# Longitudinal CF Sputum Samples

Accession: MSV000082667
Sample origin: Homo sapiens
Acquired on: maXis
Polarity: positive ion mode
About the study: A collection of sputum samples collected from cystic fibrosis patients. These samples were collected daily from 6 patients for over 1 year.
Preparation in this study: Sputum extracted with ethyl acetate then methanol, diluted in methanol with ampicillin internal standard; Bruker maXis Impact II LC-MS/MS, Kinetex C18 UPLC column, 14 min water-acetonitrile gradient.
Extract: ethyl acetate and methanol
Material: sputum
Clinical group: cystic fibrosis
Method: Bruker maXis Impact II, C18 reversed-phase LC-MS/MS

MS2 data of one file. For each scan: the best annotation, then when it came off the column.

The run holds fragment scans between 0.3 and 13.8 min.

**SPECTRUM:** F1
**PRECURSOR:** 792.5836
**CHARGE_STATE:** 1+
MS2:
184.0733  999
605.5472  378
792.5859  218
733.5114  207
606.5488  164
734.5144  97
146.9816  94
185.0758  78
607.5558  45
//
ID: Formula only (level 4): ion C44H84NNaO7P+; adduct uncertain. Observed at 9.2 min.
Fragment ions: 146.9816 C2H5NaO4P+; 733.5114 C41H75NaO7P+ (C3H9N lost); 792.5859 C44H84NNaO7P+ (precursor)

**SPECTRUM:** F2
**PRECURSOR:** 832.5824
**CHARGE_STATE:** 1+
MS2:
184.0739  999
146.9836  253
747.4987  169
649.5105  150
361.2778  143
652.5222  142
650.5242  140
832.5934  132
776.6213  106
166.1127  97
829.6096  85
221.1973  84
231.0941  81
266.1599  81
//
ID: [M+H]+ of PC 40:7, C48H82NO8P. Estimated probability 0.91. Observed at 13.1 min.
Fragment ions: 146.9836 C4H4O4P+; 184.0739 C5H15NO4P+

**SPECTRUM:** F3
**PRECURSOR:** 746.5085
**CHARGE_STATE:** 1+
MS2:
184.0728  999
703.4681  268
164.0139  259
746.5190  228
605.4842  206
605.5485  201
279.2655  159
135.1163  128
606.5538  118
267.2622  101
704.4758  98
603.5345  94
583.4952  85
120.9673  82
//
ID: Ion formula probably C43H73NO7P+. Class: Glycerophospholipids. Estimated probability 0.75. Observed at 12.1 min.
Fragment ions: 120.9673 C2H2O4P+; 135.1163 C10H15+; 184.0728 C5H15NO4P+; 603.5345 C39H71O4+; 703.4681 C41H68O7P+ (C2H5N lost)

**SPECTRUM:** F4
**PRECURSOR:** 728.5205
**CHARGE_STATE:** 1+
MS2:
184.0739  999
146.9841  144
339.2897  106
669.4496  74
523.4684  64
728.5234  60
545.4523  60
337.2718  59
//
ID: C40H75NO8P+; most likely C40H74NO8P as [M+H]+. No structure assigned. Class: Glycerophospholipids. Estimated probability 0.91. Observed at 10.0 min.
Fragment ions: 146.9841 C4H4O4P+; 184.0739 C5H15NO4P+; 337.2718 C21H37O3+; 339.2897 C21H39O3+; 523.4684 C33H63O4+; 545.4523 C35H61O4+; 669.4496 C37H66O8P+ (C3H9N lost); 728.5234 C40H75NO8P+ (precursor)

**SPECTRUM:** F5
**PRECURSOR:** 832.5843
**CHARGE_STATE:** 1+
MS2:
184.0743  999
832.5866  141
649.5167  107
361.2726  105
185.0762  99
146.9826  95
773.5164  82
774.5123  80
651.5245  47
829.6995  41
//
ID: [M+H]+ of PC 40:7, C48H82NO8P. Estimated probability 0.91. Observed at 9.4 min.
Fragment ions: 184.0743 C12H10NO+; 361.2726 C23H37O3+; 832.5866 C48H83NO8P+ (precursor)

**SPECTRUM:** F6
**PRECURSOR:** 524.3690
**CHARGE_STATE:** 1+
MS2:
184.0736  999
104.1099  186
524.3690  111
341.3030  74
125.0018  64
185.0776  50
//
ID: Ion formula C26H55NO7P+; adduct and structure open. Class: Glycerophospholipids. Estimated probability 1.00. Observed at 7.4 min.
Fragment ions: 184.0736 C5H15NO4P+; 341.3030 C21H41O3+; 524.3690 C26H55NO7P+ (precursor)

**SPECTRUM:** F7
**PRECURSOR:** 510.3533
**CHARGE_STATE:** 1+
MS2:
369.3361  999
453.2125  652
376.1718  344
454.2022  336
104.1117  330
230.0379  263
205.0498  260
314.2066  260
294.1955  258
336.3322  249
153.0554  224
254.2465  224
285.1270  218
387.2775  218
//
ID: LPE 20:0, C25H52NO7P, [M+H]+; lysophosphatidylethanolamine by its class-specific fragments. Observed at 8.1 min.
Fragment ions: 254.2465 C16H32NO+; 314.2066 C13H33NO5P+; 369.3361 C23H45O3+

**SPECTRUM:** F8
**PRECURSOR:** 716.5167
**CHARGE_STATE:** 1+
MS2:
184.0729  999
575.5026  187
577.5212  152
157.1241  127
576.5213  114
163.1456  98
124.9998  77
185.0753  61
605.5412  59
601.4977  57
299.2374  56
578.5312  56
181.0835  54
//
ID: Ion formula C39H75NO8P+; adduct and structure open. Class: Glycerophospholipids. Estimated probability 1.00. Observed at 10.5 min.
Fragment ions: 124.9998 C2H6O4P+; 184.0729 C5H15NO4P+; 299.2374 C21H31O+; 575.5026 C37H67O4+

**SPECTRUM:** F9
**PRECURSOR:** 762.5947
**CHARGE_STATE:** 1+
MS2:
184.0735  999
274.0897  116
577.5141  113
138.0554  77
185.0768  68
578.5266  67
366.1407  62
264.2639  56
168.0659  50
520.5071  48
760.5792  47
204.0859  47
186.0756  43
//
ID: [M+H]+ of PC 34:0, C42H84NO8P (rule-based lipid annotation). Sum composition; the individual chains are not resolved. Observed at 7.7 min.
Fragment ions: 138.0554 C7H8NO2+; 168.0659 C8H10NO3+; 184.0735 C5H15NO4P+; 204.0859 C8H14NO5+; 520.5071 C34H66NO2+

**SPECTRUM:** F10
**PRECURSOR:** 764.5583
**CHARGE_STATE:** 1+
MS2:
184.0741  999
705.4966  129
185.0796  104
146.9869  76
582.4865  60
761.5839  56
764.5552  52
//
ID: Lipid: PC O-36:6 (C44H78NO7P, [M+H]+). Sum composition; the individual chains are not resolved. Observed at 12.8 min.

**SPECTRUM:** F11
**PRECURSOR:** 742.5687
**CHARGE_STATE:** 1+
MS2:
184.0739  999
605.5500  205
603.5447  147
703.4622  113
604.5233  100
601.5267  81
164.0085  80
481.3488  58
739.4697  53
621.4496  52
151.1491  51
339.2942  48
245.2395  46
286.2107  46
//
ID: Ion formula C40H82NNaO7P+; adduct and structure open. Class: Glycerophospholipids. Another ion of the same compound would help confirm this. Estimated probability 0.96. Observed at 10.8 min.
Fragment ions: 164.0085 C2H8NNaO4P+; 184.0739 C5H15NO4P+; 603.5447 C36H76O4P+; 605.5500 C39H73O4+
